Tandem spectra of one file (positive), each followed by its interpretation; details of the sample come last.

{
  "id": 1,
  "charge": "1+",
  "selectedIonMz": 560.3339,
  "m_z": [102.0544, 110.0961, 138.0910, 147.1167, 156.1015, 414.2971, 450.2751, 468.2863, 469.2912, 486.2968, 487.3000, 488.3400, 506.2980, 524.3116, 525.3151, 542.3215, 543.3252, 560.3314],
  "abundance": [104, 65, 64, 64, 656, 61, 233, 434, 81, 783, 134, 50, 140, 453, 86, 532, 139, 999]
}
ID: Formula only (level 4): C28H50NO8P, [M+H]+. RT 694 s.

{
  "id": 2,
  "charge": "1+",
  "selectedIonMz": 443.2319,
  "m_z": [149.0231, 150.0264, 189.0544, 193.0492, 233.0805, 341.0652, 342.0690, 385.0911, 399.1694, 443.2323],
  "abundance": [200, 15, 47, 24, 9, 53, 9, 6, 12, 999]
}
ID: The ion is C28H31N2O3+. (p = 0.98). RT 830 s.

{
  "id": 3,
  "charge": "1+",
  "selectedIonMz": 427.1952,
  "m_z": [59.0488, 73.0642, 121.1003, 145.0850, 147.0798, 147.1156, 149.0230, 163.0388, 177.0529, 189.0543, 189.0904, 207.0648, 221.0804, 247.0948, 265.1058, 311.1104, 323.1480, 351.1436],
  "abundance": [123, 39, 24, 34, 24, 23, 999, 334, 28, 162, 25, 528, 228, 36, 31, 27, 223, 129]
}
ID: Assigned ions: 221.0804 C12H13O4+, 207.0648 C11H11O4+, 163.0388 C9H7O3+, 149.0230 C8H5O3+. Ion C21H31O9+, likely [M+H]+ of C21H30O9; structure open. (p = 0.87). RT 881 s.

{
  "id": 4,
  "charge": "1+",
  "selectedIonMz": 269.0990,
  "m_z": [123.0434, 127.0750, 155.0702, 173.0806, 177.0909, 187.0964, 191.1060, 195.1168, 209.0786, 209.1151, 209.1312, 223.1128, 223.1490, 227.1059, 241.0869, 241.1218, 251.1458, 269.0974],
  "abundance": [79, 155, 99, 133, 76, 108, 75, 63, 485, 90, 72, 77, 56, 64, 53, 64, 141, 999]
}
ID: Ion C11H18NaO6+, likely [M+Na]+ of C11H18O6; structure open. (p = 0.94). RT 560 s.

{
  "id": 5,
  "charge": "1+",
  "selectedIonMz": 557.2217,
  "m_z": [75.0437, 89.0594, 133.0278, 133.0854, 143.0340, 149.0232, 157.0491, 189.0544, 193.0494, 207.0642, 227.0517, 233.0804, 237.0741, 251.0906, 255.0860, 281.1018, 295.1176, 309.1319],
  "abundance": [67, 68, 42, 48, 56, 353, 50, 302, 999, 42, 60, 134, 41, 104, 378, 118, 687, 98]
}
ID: Ion C26H37O13+, likely [M+H]+ of C26H36O13; structure open. This ion alone may not settle the call. (p = 0.80). RT 725 s.

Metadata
Source given for the study: environmental samples
MS platform: Q Exactive
Preparation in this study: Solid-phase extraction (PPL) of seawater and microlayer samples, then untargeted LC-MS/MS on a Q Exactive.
Sample metadata: material: dissolved organic matter; setting: seaspray mesocosm; extract: solid-phase extraction (PPL)
Study: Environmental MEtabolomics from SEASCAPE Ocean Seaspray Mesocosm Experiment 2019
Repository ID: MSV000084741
